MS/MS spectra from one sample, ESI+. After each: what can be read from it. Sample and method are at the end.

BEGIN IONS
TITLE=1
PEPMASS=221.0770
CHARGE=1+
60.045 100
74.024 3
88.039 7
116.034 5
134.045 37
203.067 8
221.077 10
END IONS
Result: C7H13N2O6+; most likely C7H12N2O6 as [M+H]+. No structure assigned. Retention 3.2 min.
Ranked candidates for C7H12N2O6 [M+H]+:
  H-ser-asp-oh, NC(CO)C(=O)NC(CC(=O)O)C(=O)O (48%)
  something else (52%)
Fragment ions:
  60.045 C2H6NO+
  88.039 C3H6NO2+
  116.034 C4H6NO3+
  134.045 C4H8NO4+ (loss of C3H5NO2)
  203.067 C7H11N2O5+ (loss of H2O)
  221.077 C7H13N2O6+ (precursor)

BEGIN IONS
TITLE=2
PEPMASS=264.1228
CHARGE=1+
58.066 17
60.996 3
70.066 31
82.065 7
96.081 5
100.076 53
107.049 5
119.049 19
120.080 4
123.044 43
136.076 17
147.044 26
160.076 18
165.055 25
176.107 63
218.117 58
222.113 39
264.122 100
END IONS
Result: C14H18NO4+; most likely C14H17NO4 as [M+H]+. No structure assigned. Class: Carboxylic acids and derivatives. Retention 3.2 min.
Ranked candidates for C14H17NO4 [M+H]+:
  CC(=O)C=C(C)NC(Cc1ccc(O)cc1)C(=O)O (in silico) (11%)
  something else (89%)
Fragment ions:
  58.066 C3H8N+
  70.066 C4H8N+
  82.065 C5H8N+
  96.081 C6H10N+
  100.076 C5H10NO+
  107.049 C7H7O+
  119.049 C8H7O+
  120.080 C8H10N+
  123.044 C7H7O2+
  136.076 C8H10NO+
  147.044 C9H7O2+
  160.076 C10H10NO+
  165.055 C9H9O3+ (loss of C5H9NO)
  176.107 C11H14NO+ (loss of C3H4O3)
  218.117 C13H16NO2+ (loss of CH2O2)
  222.113 C12H16NO3+ (loss of C2H2O)
  264.122 C14H18NO4+ (precursor)

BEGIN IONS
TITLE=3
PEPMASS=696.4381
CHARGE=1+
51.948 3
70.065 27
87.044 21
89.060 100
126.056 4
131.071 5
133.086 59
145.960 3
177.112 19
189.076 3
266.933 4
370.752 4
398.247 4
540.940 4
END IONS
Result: Composition C30H66NO16+; not identified further. Retention 3.2 min.
Fragment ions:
  87.044 C4H7O2+
  89.060 C4H9O2+
  131.071 C6H11O3+
  133.086 C6H13O3+
  177.112 C8H17O4+

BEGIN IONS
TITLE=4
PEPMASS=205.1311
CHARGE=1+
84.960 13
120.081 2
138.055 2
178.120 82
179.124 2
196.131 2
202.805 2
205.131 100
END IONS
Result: Composition C10H18N2NaO+; not identified further. Retention 3.3 min.
Fragment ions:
  178.120 C9H17NNaO+ (loss of HCN)
  205.131 C10H18N2NaO+ (precursor)

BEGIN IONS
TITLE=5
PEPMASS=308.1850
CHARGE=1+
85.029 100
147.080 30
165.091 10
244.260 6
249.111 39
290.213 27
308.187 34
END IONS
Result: Composition C17H26NO4+; not identified further. Retention 3.7 min.
Fragment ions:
  85.029 C4H5O2+
  147.080 C10H11O+
  165.091 C10H13O2+
  308.187 C17H26NO4+ (precursor)

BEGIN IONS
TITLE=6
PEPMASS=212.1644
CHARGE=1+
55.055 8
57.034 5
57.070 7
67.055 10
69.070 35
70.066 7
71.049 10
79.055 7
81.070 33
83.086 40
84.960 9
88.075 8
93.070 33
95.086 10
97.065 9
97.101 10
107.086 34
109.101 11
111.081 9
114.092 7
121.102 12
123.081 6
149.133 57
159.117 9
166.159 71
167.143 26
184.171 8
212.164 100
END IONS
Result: Level 3: related to the [M+H-H2O]+ ion of Dodecanedioic acid, O=C(O)CCCCCCCCCCC(=O)O, with +HN -O (-0.9840 Da). That gives C12H22NO2+. Probably O replaced by NH (such as acid to amide); the site is not known. The scaffold is a hypothesis. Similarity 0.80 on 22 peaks. Retention 3.9 min.
Fragment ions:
  55.055 C4H7+
  57.034 C3H5O+
  57.070 C4H9+
  67.055 C5H7+
  69.070 C5H9+
  70.066 C4H8N+
  71.049 C4H7O+
  79.055 C6H7+
  81.070 C6H9+
  83.086 C6H11+
  88.075 C4H10NO+
  93.070 C7H9+
  95.086 C7H11+
  97.065 C6H9O+
  97.101 C7H13+
  107.086 C8H11+
  109.101 C8H13+
  111.081 C7H11O+
  114.092 C6H12NO+ (loss of C6H10O)
  121.102 C9H13+ (loss of C3H9NO2)
  149.133 C11H17+ (loss of CH5NO2)
  159.117 C12H15+ (loss of 2 H2O + NH3)
  166.159 C11H20N+ (loss of CH2O2)
  167.143 C11H19O+ (loss of CH3NO)
  212.164 C12H22NO2+ (precursor)

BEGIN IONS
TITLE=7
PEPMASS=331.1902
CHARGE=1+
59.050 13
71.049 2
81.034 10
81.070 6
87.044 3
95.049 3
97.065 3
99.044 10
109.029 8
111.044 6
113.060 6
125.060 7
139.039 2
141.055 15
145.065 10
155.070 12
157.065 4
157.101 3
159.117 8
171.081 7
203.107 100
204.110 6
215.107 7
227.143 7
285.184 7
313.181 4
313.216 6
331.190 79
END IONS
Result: Composition C20H27O4+; not identified further. Retention 4.6 min.
Fragment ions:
  59.050 C3H7O+
  81.034 C5H5O+
  81.070 C6H9+
  99.044 C5H7O2+
  109.029 C6H5O2+
  111.044 C6H7O2+
  113.060 C6H9O2+
  125.060 C7H9O2+
  141.055 C7H9O3+
  145.065 C10H9O+
  155.070 C8H11O3+
  159.117 C12H15+
  171.081 C12H11O+
  203.107 C13H15O2+
  215.107 C14H15O2+
  227.143 C16H19O+
  285.184 C19H25O2+ (loss of CH2O2)
  331.190 C20H27O4+ (precursor)

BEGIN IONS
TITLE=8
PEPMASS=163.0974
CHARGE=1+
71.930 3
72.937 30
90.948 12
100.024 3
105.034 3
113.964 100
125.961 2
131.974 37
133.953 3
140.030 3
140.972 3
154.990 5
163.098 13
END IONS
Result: Unknown. Retention 5.9 min.

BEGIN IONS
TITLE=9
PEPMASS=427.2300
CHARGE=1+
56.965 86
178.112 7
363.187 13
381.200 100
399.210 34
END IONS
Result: No annotation. Retention 6.4 min.

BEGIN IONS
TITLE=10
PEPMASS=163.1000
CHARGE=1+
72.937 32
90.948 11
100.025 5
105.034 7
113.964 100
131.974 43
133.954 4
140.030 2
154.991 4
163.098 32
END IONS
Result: No confident match or formula. Retention 6.4 min.

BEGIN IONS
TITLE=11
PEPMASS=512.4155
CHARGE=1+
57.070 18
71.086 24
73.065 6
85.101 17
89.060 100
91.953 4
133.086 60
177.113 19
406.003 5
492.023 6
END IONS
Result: C26H58NO8+; most likely C26H54O8 as [M+NH4]+. No structure assigned. Retention 7.1 min.
Ranked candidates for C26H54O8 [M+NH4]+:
  Dodecylheptaglycol, CCCCCCCCCCCCOCCOCCOCCOCCOCCOCCOCCO (32%)
  CCCCCCCCCCC(C)OCCOCCOCCOCCOCCOCCOCCO (in silico) (4%)
  something else (64%)
Fragment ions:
  57.070 C4H9+
  71.086 C5H11+
  73.065 C4H9O+
  85.101 C6H13+
  89.060 C4H9O2+
  133.086 C6H13O3+
  177.113 C8H17O4+

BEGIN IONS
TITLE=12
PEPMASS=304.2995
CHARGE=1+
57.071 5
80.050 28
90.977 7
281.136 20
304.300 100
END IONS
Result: Composition C21H38N+; not identified further. Retention 7.5 min.
Fragment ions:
  57.071 C4H9+
  80.050 C5H6N+
  304.300 C21H38N+ (precursor)

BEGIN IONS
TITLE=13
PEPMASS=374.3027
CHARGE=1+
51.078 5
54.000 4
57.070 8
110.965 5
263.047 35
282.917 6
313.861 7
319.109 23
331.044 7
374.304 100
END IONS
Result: Unknown. Retention 7.5 min.

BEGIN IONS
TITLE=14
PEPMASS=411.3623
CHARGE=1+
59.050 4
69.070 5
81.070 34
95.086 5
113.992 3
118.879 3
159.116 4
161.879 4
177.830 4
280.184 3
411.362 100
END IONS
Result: Composition C29H47O+; not identified further. Retention 7.8 min.
Ranked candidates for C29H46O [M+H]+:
  Stigmasta-3,5-dien-7-one, CCC(CCC(C)C1CCC2C3C(=O)C=C4C=CCCC4(C)C3CCC12C)C(C)C (22%)
  Calysterol, CC(C)C1=C(CC(C)C2CCC3C4CC=C5CC(O)CCC5(C)C4CCC23C)C1C (10%)
  CCC(C=CC(C)C1CCC2C3CC(=O)C4=CCCCC4(C)C3CCC12C)C(C)C (9%)
  something else (59%)
Fragment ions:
  59.050 C3H7O+
  69.070 C5H9+
  81.070 C6H9+
  95.086 C7H11+
  159.116 C12H15+
  411.362 C29H47O+ (precursor)

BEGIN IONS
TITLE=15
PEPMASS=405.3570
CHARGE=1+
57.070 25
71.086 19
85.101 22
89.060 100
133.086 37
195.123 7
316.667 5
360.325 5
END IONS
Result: C23H49O5+; most likely C23H48O5 as [M+H]+. No structure assigned. Class: Organooxygen compounds. Retention 8.3 min.
Ranked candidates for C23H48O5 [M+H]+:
  2-[2-[2-(2-pentadecoxyethoxy)ethoxy]ethoxy]ethanol, CCCCCCCCCCCCCCCOCCOCCOCCOCCO (30%)
  CC(C)CCCC(C)CCCC(C)CCOCCOCCOCCOCCO (4%)
  something else (66%)
Fragment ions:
  57.070 C4H9+
  71.086 C5H11+
  85.101 C6H13+
  195.123 C8H19O5+

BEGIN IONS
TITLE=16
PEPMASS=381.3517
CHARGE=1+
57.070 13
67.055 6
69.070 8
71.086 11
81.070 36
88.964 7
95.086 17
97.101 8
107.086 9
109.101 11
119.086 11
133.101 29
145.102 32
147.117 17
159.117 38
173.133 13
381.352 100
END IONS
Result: Composition C28H45+; not identified further. Retention 8.8 min.
Fragment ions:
  57.070 C4H9+
  67.055 C5H7+
  69.070 C5H9+
  71.086 C5H11+
  81.070 C6H9+
  95.086 C7H11+
  97.101 C7H13+
  107.086 C8H11+
  109.101 C8H13+
  119.086 C9H11+
  133.101 C10H13+
  145.102 C11H13+
  147.117 C11H15+
  159.117 C12H15+
  173.133 C13H17+
  381.352 C28H45+ (precursor)

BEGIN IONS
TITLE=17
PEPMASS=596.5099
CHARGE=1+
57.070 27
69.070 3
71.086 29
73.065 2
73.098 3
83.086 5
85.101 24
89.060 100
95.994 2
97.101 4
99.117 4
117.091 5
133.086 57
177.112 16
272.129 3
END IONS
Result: C32H70NO8+; most likely C32H66O8 as [M+NH4]+. No structure assigned. Retention 9.2 min.
Ranked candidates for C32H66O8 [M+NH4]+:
  CCCCCCCCCCCCCCCCCCOCCOCCOCCOCCOCCOCCOCCO (51%)
  something else (49%)
Fragment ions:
  57.070 C4H9+
  71.086 C5H11+
  83.086 C6H11+
  85.101 C6H13+
  97.101 C7H13+
  99.117 C7H15+
  117.091 C6H13O2+

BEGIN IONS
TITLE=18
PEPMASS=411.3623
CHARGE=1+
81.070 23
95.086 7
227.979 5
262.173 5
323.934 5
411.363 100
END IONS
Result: Composition C29H47O+; not identified further. Retention 9.6 min.
Ranked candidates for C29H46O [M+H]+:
  Stigmasta-3,5-dien-7-one, CCC(CCC(C)C1CCC2C3C(=O)C=C4C=CCCC4(C)C3CCC12C)C(C)C (37%)
  CCC(C=CC(C)C1CCC2C3CC(=O)C4=CCCCC4(C)C3CCC12C)C(C)C (13%)
  Calysterol, CC(C)C1=C(CC(C)C2CCC3C4CC=C5CC(O)CCC5(C)C4CCC23C)C1C (6%)
  C=C1C(=O)CC2CCC3(C)C4CCC5(C)C(C(C)CCCC(C)C)CCC5C4CC123 (6%)
  CCC(CCC(C)C1CCC2C3CC(=O)C4=CC=CCC4(C)C3CCC12C)C(C)C (4%)
  something else (34%)
Fragment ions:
  81.070 C6H9+
  95.086 C7H11+
  411.363 C29H47O+ (precursor)

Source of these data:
Organism or sample type: Homo sapiens
Acquired on: Q Exactive
Preparation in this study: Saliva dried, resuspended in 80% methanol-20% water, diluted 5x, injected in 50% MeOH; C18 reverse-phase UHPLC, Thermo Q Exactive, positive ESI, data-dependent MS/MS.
Extract: 80% methanol
Time: waking
Material: saliva
Study: SEED - Saliva Dataset
